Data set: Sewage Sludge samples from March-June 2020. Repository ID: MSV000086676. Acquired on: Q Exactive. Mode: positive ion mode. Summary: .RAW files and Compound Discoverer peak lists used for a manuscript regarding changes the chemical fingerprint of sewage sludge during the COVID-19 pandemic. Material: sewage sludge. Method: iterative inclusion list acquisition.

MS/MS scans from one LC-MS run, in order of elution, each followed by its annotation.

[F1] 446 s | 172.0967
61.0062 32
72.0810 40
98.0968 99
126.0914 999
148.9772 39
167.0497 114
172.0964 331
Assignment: Ion formula C8H14NO3+; adduct and structure open. Confidence 1.00.
Annotated peaks: m/z 72.0810 C4H10N+; m/z 98.0968 C6H12N+ (C2H2O3 lost); m/z 126.0914 C7H12NO+ (CH2O2 lost); m/z 172.0964 C8H14NO3+ precursor

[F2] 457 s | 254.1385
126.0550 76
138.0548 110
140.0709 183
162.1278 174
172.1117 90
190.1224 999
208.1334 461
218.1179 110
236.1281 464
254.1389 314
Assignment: Likely formula C13H19NO4 ([M+H]+, ion C13H20NO4+). Confidence 0.92.
Annotated peaks: m/z 126.0550 C6H8NO2+; m/z 138.0548 C7H8NO2+; m/z 140.0709 C7H10NO2+; m/z 162.1278 C11H16N+ (C2H4O4 lost); m/z 172.1117 C12H14N+ (CH6O4 lost); m/z 190.1224 C12H16NO+ (CH2O2 + H2O lost); m/z 208.1334 C12H18NO2+ (CH2O2 lost); m/z 218.1179 C13H16NO2+ (2 H2O lost); m/z 236.1281 C13H18NO3+ (H2O lost); m/z 254.1389 C13H20NO4+ precursor

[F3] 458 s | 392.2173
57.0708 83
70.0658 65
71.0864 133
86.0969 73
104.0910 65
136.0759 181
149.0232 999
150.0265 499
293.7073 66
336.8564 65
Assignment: Likely formula C20H29N3O5 ([M+H]+, ion C20H30N3O5+). Likely class: Carboxylic acids and derivatives. Confidence 0.94.
Annotated peaks: m/z 57.0708 C4H9+; m/z 70.0658 C4H8N+; m/z 71.0864 C5H11+; m/z 86.0969 C5H12N+; m/z 136.0759 C8H10NO+; m/z 149.0232 C8H5O3+
Candidates for C20H29N3O5 [M+H]+, with the chance of each: Tyr-Ile-Pro, CCC(C)C(NC(=O)C(N)Cc1ccc(O)cc1)C(=O)N1CCCC1C(=O)O, p=6%; Tyr-Leu-Pro, CC(C)CC(NC(=O)C(N)Cc1ccc(O)cc1)C(=O)N1CCCC1C(=O)O, p=6%; not listed, p=88%

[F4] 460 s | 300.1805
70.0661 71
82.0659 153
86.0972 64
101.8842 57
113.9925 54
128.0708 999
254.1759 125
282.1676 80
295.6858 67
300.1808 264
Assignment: Ion formula C15H26NO5+; adduct and structure open. Confidence 0.99.
Annotated peaks: m/z 70.0661 C4H8N+; m/z 82.0659 C5H8N+; m/z 86.0972 C5H12N+; m/z 128.0708 C6H10NO2+; m/z 254.1759 C14H24NO3+ (CH2O2 lost); m/z 300.1808 C15H26NO5+ precursor

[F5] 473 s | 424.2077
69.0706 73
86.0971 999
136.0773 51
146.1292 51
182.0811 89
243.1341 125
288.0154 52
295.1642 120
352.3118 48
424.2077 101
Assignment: Likely formula C20H29N3O7 ([M+H]+, ion C20H30N3O7+). Confidence 0.96.
Annotated peaks: m/z 69.0706 C5H9+; m/z 86.0971 C5H12N+; m/z 146.1292 C6H16N3O+; m/z 182.0811 C9H12NO3+; m/z 243.1341 C11H19N2O4+; m/z 424.2077 C20H30N3O7+ precursor

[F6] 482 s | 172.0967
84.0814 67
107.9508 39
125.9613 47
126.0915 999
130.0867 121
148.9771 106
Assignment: Likely formula C8H13NO3 ([M+H]+, ion C8H14NO3+). Likely class: Carboxylic acids and derivatives. Confidence 0.94.
Annotated peaks: m/z 84.0814 C5H10N+ (C3H4O3 lost); m/z 126.0915 C7H12NO+ (CH2O2 lost); m/z 130.0867 C6H12NO2+ (C2H2O lost)

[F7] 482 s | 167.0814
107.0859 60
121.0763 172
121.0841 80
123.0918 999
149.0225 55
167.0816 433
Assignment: Likely formula C8H10N2O2 ([M+H]+, ion C8H11N2O2+). Likely class: Diazines. Confidence 0.97.
Annotated peaks: m/z 121.0763 C7H9N2+ (CH2O2 lost); m/z 123.0918 C7H11N2+ (CO2 lost); m/z 167.0816 C8H11N2O2+ precursor

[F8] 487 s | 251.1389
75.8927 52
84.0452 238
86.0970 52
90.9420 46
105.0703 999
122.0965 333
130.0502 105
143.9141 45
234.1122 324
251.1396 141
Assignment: Likely formula C13H18N2O3 ([M+H]+, ion C13H19N2O3+). Likely class: Carboxylic acids and derivatives. Confidence 0.98.
Annotated peaks: m/z 84.0452 C4H6NO+; m/z 86.0970 C5H12N+; m/z 105.0703 C8H9+; m/z 122.0965 C8H12N+; m/z 130.0502 C5H8NO3+; m/z 251.1396 C13H19N2O3+ precursor
Candidates for C13H18N2O3 [M+H]+, with the chance of each: 2-amino-5-oxo-5-(2-phenylethylamino)pentanoic acid, NC(CCC(=O)NCCc1ccccc1)C(=O)O (in silico), p=23%; not listed, p=77%

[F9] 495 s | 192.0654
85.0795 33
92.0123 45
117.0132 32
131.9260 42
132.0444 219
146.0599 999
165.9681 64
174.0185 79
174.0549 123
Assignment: Likely formula C10H9NO3 ([M+H]+, ion C10H10NO3+). Confidence 0.99.
Annotated peaks: m/z 132.0444 C8H6NO+ (C2H4O2 lost); m/z 146.0599 C9H8NO+ (CH2O2 lost); m/z 174.0549 C10H8NO2+ (H2O lost)
Candidates for C10H9NO3 [M+H]+, with the chance of each: (2-oxo-2,3-dihydro-1H-indol-3-yl)acetic acid, O=C(O)CC1C(O)=Nc2ccccc21, p=26%; 5-hydroxyindole-3-acetic acid, O=C(O)Cc1c[nH]c2ccc(O)cc12, p=4%; not listed, p=70%

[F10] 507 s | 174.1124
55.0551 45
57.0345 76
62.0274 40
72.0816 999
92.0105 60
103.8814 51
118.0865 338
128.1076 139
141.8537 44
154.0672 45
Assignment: Likely formula C8H15NO3 ([M+H]+, ion C8H16NO3+). Likely class: Carboxylic acids and derivatives. Confidence 0.97.
Annotated peaks: m/z 55.0551 C4H7+; m/z 57.0345 C3H5O+; m/z 72.0816 C4H10N+; m/z 118.0865 C5H12NO2+ (C3H4O lost); m/z 128.1076 C7H14NO+ (CH2O2 lost)

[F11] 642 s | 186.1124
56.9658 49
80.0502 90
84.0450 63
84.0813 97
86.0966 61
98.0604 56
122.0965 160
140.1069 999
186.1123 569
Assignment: Likely formula C9H15NO3 ([M+H]+, ion C9H16NO3+). Likely class: Carboxylic acids and derivatives. Confidence 0.92.
Annotated peaks: m/z 80.0502 C5H6N+; m/z 84.0450 C4H6NO+; m/z 84.0813 C5H10N+; m/z 86.0966 C5H12N+; m/z 98.0604 C5H8NO+ (C4H8O2 lost); m/z 122.0965 C8H12N+ (CH2O2 + H2O lost); m/z 140.1069 C8H14NO+ (CH2O2 lost); m/z 186.1123 C9H16NO3+ precursor

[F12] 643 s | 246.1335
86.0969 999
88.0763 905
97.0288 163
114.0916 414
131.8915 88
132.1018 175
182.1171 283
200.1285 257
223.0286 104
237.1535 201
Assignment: Likely formula C11H19NO5 ([M+H]+, ion C11H20NO5+). Likely class: Carboxylic acids and derivatives. Confidence 0.92.
Annotated peaks: m/z 86.0969 C5H12N+; m/z 88.0763 C4H10NO+; m/z 97.0288 C5H5O2+; m/z 114.0916 C6H12NO+; m/z 132.1018 C6H14NO2+; m/z 200.1285 C10H18NO3+ (CH2O2 lost)

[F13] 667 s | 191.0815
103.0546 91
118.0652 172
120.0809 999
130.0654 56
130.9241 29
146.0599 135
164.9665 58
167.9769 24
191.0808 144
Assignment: Ion formula C10H11N2O2+; adduct and structure open. Confidence 1.00.
Annotated peaks: m/z 103.0546 C8H7+ (C2H4N2O2 lost); m/z 118.0652 C8H8N+ (C2H3NO2 lost); m/z 120.0809 C8H10N+ (C2HNO2 lost); m/z 130.0654 C9H8N+ (CH3NO2 lost); m/z 146.0599 C9H8NO+ (CH3NO lost); m/z 191.0808 C10H11N2O2+ precursor

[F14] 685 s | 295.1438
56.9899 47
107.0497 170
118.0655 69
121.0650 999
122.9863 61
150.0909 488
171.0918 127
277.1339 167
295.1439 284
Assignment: Likely formula C18H18N2O2 ([M+H]+, ion C18H19N2O2+). Confidence 0.90.
Annotated peaks: m/z 107.0497 C7H7O+; m/z 118.0655 C8H8N+; m/z 121.0650 C8H9O+; m/z 150.0909 C9H12NO+; m/z 171.0918 C11H11N2+; m/z 277.1339 C18H17N2O+ (H2O lost); m/z 295.1439 C18H19N2O2+ precursor
Candidates for C18H18N2O2 [M+H]+, with the chance of each: O=C(CNCCc1ccc(O)cc1)c1c[nH]c2ccccc12 (in silico), p=22%; not listed, p=78%

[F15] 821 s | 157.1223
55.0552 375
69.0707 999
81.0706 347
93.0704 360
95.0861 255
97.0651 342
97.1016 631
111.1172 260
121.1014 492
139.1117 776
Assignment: Likely formula C9H16O2 ([M+H]+, ion C9H17O2+). Likely class: Lactones. Confidence 0.96.
Annotated peaks: m/z 55.0552 C4H7+; m/z 69.0707 C5H9+ (C4H8O2 lost); m/z 81.0706 C6H9+ (C3H8O2 lost); m/z 93.0704 C7H9+ (C2H8O2 lost); m/z 95.0861 C7H11+ (C2H6O2 lost); m/z 97.0651 C6H9O+ (C3H8O lost); m/z 97.1016 C7H13+ (C2H4O2 lost); m/z 111.1172 C8H15+ (CH2O2 lost); m/z 121.1014 C9H13+ (2 H2O lost); m/z 139.1117 C9H15O+ (H2O lost)
Candidates for C9H16O2 [M+H]+, with the chance of each: Delta-nonalactone, CCCCC1CCCC(=O)O1, p=5%; 5-butan-2-yl-3-methyloxolan-2-one, CCC(C)C1CC(C)C(=O)O1, p=4%; 3-methyl-6-propyloxan-2-one, CCCC1CCC(C)C(=O)O1, p=4%; 7-ethyl-3-methyloxepan-2-one, CCC1CCCC(C)C(=O)O1, p=4%; not listed, p=83%

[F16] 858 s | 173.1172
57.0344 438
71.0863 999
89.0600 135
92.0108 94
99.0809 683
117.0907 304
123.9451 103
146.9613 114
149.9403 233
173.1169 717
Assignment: Ion formula C9H17O3+; adduct and structure open. Confidence 1.00.
Annotated peaks: m/z 57.0344 C3H5O+; m/z 71.0863 C5H11+; m/z 89.0600 C4H9O2+ (C5H8O lost); m/z 99.0809 C6H11O+ (C3H6O2 lost); m/z 117.0907 C6H13O2+ (C3H4O lost); m/z 173.1169 C9H17O3+ precursor
Candidates, with the chance of each: [(2R)-2,3-dihydroxypropyl] hexanoate, CCCCCC(=O)OCC(O)CO as [M+H-H2O]+, p=28%; oxiran-2-ylmethyl hexanoate, CCCCCC(=O)OCC1CO1 as [M+H]+, p=7%; not listed, p=65%

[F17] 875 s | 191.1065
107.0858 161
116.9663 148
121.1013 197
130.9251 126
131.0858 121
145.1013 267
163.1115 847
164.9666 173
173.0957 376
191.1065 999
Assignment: Ion formula C12H15O2+; adduct and structure open. Confidence 1.00.
Annotated peaks: m/z 107.0858 C8H11+ (C4H4O2 lost); m/z 121.1013 C9H13+ (C3H2O2 lost); m/z 131.0858 C10H11+ (C2H4O2 lost); m/z 145.1013 C11H13+ (CH2O2 lost); m/z 163.1115 C11H15O+ (CO lost); m/z 173.0957 C12H13O+ (H2O lost); m/z 191.1065 C12H15O2+ precursor

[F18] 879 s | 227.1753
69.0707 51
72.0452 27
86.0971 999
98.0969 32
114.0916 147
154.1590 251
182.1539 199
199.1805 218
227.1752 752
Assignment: Ion formula C12H23N2O2+; adduct and structure open. Confidence 1.00.
Annotated peaks: m/z 69.0707 C5H9+; m/z 86.0971 C5H12N+; m/z 114.0916 C6H12NO+; m/z 154.1590 C10H20N+ (C2H3NO2 lost); m/z 182.1539 C11H20NO+ (CH3NO lost); m/z 199.1805 C11H23N2O+ (CO lost); m/z 227.1752 C12H23N2O2+ precursor

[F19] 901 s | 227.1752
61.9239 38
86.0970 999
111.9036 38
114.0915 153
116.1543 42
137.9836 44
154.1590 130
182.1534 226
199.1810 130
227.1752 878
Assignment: Likely formula C12H22N2O2 ([M+H]+, ion C12H23N2O2+). Likely class: Carboxylic acids and derivatives. Confidence 0.97.
Annotated peaks: m/z 86.0970 C5H12N+; m/z 114.0915 C6H12NO+; m/z 154.1590 C10H20N+ (C2H3NO2 lost); m/z 199.1810 C11H23N2O+ (CO lost); m/z 227.1752 C12H23N2O2+ precursor
Candidates for C12H22N2O2 [M+H]+, with the chance of each: Cyclo(L-leucyl-leucyl), CC(C)CC1NC(=O)C(CC(C)C)NC1=O, p=51%; Cyclo-(Leu-Ile), CCC(C)C1N=C(O)C(CC(C)C)N=C1O, p=4%; not listed, p=45%

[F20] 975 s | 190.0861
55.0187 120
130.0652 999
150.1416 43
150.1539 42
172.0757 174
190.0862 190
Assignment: Likely formula C11H11NO2 ([M+H]+, ion C11H12NO2+). Likely class: Indoles and derivatives. Confidence 0.98.
Annotated peaks: m/z 55.0187 C3H3O+; m/z 130.0652 C9H8N+ (C2H4O2 lost); m/z 172.0757 C11H10NO+ (H2O lost); m/z 190.0862 C11H12NO2+ precursor
Candidates for C11H11NO2 [M+H]+, with the chance of each: Indole-3-propionic acid, O=C(O)CCc1c[nH]c2ccccc12, p=44%; not listed, p=56%

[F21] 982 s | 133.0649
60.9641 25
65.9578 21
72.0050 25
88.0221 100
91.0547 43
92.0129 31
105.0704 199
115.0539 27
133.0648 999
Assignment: Ion formula C9H9O+; adduct and structure open. Confidence 1.00.
Annotated peaks: m/z 91.0547 C7H7+ (C2H2O lost); m/z 105.0704 C8H9+ (CO lost); m/z 115.0539 C9H7+ (H2O lost); m/z 133.0648 C9H9O+ precursor

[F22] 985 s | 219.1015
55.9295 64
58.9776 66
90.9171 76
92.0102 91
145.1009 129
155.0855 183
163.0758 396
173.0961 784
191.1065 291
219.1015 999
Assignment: Ion formula C13H15O3+; adduct and structure open. Likely class: Phenylpropanoic acids. Confidence 1.00.
Annotated peaks: m/z 145.1009 C11H13+ (C2H2O3 lost); m/z 155.0855 C12H11+ (CH2O2 + H2O lost); m/z 163.0758 C10H11O2+ (C3H4O lost); m/z 173.0961 C12H13O+ (CH2O2 lost); m/z 191.1065 C12H15O2+ (CO lost); m/z 219.1015 C13H15O3+ precursor
Candidates for C13H16O4 [M+H-H2O]+, with the chance of each: Ibuprofen carboxy acid, CC(Cc1ccc(C(C)C(=O)O)cc1)C(=O)O, p=30%; not listed, p=70%

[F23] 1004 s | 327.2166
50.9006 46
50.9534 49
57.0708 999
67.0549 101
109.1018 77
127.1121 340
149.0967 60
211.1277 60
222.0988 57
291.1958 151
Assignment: Ion formula C18H31O5+; adduct and structure open. Confidence 0.94.
Annotated peaks: m/z 57.0708 C4H9+; m/z 67.0549 C5H7+; m/z 109.1018 C8H13+; m/z 127.1121 C8H15O+; m/z 149.0967 C10H13O+; m/z 291.1958 C18H27O3+ (2 H2O lost)

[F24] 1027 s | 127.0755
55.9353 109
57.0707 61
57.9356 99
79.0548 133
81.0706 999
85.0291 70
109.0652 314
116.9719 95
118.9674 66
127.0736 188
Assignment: Likely formula C7H10O2 ([M+H]+, ion C7H11O2+). Confidence 0.99.
Annotated peaks: m/z 57.0707 C4H9+ (C3H2O2 lost); m/z 79.0548 C6H7+ (CH4O2 lost); m/z 81.0706 C6H9+ (CH2O2 lost); m/z 85.0291 C4H5O2+ (C3H6 lost); m/z 109.0652 C7H9O+ (H2O lost)
Candidates for C7H10O2 [M+H]+, with the chance of each: 1-Cyclohexene-1-carboxylic acid, O=C(O)C1=CCCCC1, p=9%; 2,4-dimethyl-2,3-dihydropyran-6-one, CC1=CC(=O)OC(C)C1, p=4%; not listed, p=87%

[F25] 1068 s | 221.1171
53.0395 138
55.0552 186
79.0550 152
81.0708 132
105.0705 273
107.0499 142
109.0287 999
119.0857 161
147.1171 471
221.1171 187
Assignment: Ion formula C13H17O3+; adduct and structure open. Confidence 1.00.
Annotated peaks: m/z 53.0395 C4H5+; m/z 55.0552 C4H7+; m/z 79.0550 C6H7+; m/z 81.0708 C6H9+; m/z 105.0705 C8H9+; m/z 107.0499 C7H7O+; m/z 109.0287 C6H5O2+; m/z 119.0857 C9H11+; m/z 147.1171 C11H15+ (C2H2O3 lost); m/z 221.1171 C13H17O3+ precursor

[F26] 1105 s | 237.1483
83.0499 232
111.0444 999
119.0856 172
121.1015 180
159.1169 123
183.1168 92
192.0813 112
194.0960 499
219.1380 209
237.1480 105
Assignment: Ion formula C14H21O3+; adduct and structure open. Confidence 0.98.
Annotated peaks: m/z 83.0499 C5H7O+; m/z 111.0444 C6H7O2+; m/z 119.0856 C9H11+; m/z 121.1015 C9H13+; m/z 159.1169 C12H15+ (C2H6O3 lost); m/z 183.1168 C14H15+ (3 H2O lost); m/z 219.1380 C14H19O2+ (H2O lost); m/z 237.1480 C14H21O3+ precursor
Candidates for C14H20O3 [M+H]+, with the chance of each: CC(=O)CCCC(C)=CC1CC(C)=CC(=O)O1, p=7%; (4-hydroxyphenyl) octanoate, CCCCCCCC(=O)Oc1ccc(O)cc1, p=6%; not listed, p=87%

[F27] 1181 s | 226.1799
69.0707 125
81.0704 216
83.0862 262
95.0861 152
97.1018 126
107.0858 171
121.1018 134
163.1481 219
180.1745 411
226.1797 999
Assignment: Ion formula C13H24NO2+; adduct and structure open. Confidence 1.00.
Annotated peaks: m/z 69.0707 C5H9+; m/z 81.0704 C6H9+; m/z 83.0862 C6H11+; m/z 95.0861 C7H11+; m/z 97.1018 C7H13+; m/z 107.0858 C8H11+; m/z 121.1018 C9H13+; m/z 163.1481 C12H19+ (CH5NO2 lost); m/z 180.1745 C12H22N+ (CH2O2 lost); m/z 226.1797 C13H24NO2+ precursor

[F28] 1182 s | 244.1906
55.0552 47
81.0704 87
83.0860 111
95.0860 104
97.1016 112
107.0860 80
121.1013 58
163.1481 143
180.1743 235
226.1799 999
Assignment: Likely formula C13H25NO3 ([M+H]+, ion C13H26NO3+). Likely class: Fatty Acyls. Confidence 0.98.
Annotated peaks: m/z 55.0552 C4H7+; m/z 81.0704 C6H9+; m/z 83.0860 C6H11+; m/z 95.0860 C7H11+; m/z 97.1016 C7H13+; m/z 107.0860 C8H11+; m/z 121.1013 C9H13+; m/z 163.1481 C12H19+ (CH7NO3 lost); m/z 180.1743 C12H22N+ (CH2O2 + H2O lost); m/z 226.1799 C13H24NO2+ (H2O lost)
Candidates for C13H25NO3 [M+H]+, with the chance of each: 13-amino-13-oxotridecanoic acid, NC(=O)CCCCCCCCCCCC(=O)O (in silico), p=21%; not listed, p=79%

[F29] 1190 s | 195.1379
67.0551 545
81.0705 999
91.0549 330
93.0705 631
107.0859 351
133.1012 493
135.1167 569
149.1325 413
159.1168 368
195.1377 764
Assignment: Ion formula C12H19O2+; adduct and structure open. Confidence 1.00.
Annotated peaks: m/z 67.0551 C5H7+; m/z 81.0705 C6H9+; m/z 91.0549 C7H7+; m/z 93.0705 C7H9+; m/z 107.0859 C8H11+ (C4H8O2 lost); m/z 133.1012 C10H13+ (C2H6O2 lost); m/z 135.1167 C10H15+ (C2H4O2 lost); m/z 149.1325 C11H17+ (CH2O2 lost); m/z 159.1168 C12H15+ (2 H2O lost); m/z 195.1377 C12H19O2+ precursor

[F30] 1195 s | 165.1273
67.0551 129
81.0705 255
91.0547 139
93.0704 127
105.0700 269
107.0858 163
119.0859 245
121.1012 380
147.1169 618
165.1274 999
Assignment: Ion formula C11H17O+; adduct and structure open. Likely class: Organooxygen compounds. Confidence 1.00.
Annotated peaks: m/z 67.0551 C5H7+ (C6H10O lost); m/z 81.0705 C6H9+ (C5H8O lost); m/z 91.0547 C7H7+ (C4H10O lost); m/z 93.0704 C7H9+ (C4H8O lost); m/z 105.0700 C8H9+ (C3H8O lost); m/z 107.0858 C8H11+ (C3H6O lost); m/z 119.0859 C9H11+ (C2H6O lost); m/z 121.1012 C9H13+ (C2H4O lost); m/z 147.1169 C11H15+ (H2O lost); m/z 165.1274 C11H17O+ precursor

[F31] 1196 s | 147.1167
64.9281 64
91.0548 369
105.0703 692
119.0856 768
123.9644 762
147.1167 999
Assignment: Ion formula C11H15+; adduct and structure open. May be an in-source fragment. Confidence 0.98.
Annotated peaks: m/z 91.0548 C7H7+ (C4H8 lost); m/z 105.0703 C8H9+ (C3H6 lost); m/z 119.0856 C9H11+ (C2H4 lost); m/z 147.1167 C11H15+ precursor

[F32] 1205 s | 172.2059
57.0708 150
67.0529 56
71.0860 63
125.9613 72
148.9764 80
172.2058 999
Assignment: Ion formula C11H26N+; adduct and structure open. Likely class: Organonitrogen compounds. Confidence 1.00.
Annotated peaks: m/z 57.0708 C4H9+; m/z 71.0860 C5H11+; m/z 172.2058 C11H26N+ precursor

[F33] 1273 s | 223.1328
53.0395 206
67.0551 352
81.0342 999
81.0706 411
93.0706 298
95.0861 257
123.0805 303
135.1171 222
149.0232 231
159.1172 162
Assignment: Ion formula C13H19O3+; adduct and structure open. Confidence 1.00.
Annotated peaks: m/z 53.0395 C4H5+; m/z 67.0551 C5H7+; m/z 81.0342 C5H5O+; m/z 81.0706 C6H9+; m/z 93.0706 C7H9+; m/z 95.0861 C7H11+; m/z 123.0805 C8H11O+; m/z 135.1171 C10H15+ (C3H4O3 lost); m/z 159.1172 C12H15+ (CH2O2 + H2O lost)

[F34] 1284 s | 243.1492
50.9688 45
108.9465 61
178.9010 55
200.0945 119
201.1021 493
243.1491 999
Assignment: Likely formula C15H18N2O ([M+H]+, ion C15H19N2O+). Confidence 0.91.
Annotated peaks: m/z 200.0945 C12H12N2O+•; m/z 201.1021 C12H13N2O+ (C3H6 lost); m/z 243.1491 C15H19N2O+ precursor

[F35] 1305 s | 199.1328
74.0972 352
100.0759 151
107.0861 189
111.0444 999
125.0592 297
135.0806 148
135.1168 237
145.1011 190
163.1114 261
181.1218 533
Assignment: Likely formula C11H18O3 ([M+H]+, ion C11H19O3+). Confidence 0.96.
Annotated peaks: m/z 107.0861 C8H11+ (C3H8O3 lost); m/z 111.0444 C6H7O2+ (C5H12O lost); m/z 125.0592 C7H9O2+ (C4H10O lost); m/z 135.0806 C9H11O+ (C2H8O2 lost); m/z 135.1168 C10H15+ (CH2O2 + H2O lost); m/z 145.1011 C11H13+ (3 H2O lost); m/z 163.1114 C11H15O+ (2 H2O lost)

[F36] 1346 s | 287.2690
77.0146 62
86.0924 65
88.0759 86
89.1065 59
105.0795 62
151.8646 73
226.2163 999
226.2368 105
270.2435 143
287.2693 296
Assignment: Likely formula C16H34N2O2 ([M+H]+, ion C16H35N2O2+). Confidence 0.97.
Annotated peaks: m/z 88.0759 C4H10NO+; m/z 226.2163 C14H28NO+ (C2H7NO lost); m/z 270.2435 C16H32NO2+ (NH3 lost); m/z 287.2693 C16H35N2O2+ precursor
Candidates for C16H34N2O2 [M+H]+, with the chance of each: N-[2-(2-hydroxyethylamino)ethyl]dodecanamide, CCCCCCCCCCCC(=O)NCCNCCO, p=23%; not listed, p=77%

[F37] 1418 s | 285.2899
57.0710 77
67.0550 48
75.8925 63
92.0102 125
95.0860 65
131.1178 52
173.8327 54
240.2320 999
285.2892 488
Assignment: Likely formula C17H36N2O ([M+H]+, ion C17H37N2O+). Confidence 0.91.
Annotated peaks: m/z 57.0710 C4H9+; m/z 67.0550 C5H7+; m/z 95.0860 C7H11+; m/z 131.1178 C6H15N2O+; m/z 240.2320 C15H30NO+ (C2H7N lost); m/z 285.2892 C17H37N2O+ precursor
Candidates for C17H36N2O [M+H]+, with the chance of each: N-[3-(Dimethylamino)propyl]dodecanamide, CCCCCCCCCCCC(=O)NCCCN(C)C, p=11%; not listed, p=89%

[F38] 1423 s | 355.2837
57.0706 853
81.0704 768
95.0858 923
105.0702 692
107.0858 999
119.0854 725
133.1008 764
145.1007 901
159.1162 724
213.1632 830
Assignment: Ion formula C21H39O4+; adduct and structure open. Confidence 0.97.
Annotated peaks: m/z 57.0706 C4H9+; m/z 81.0704 C6H9+; m/z 95.0858 C7H11+; m/z 105.0702 C8H9+; m/z 107.0858 C8H11+; m/z 119.0854 C9H11+; m/z 133.1008 C10H13+; m/z 145.1007 C11H13+
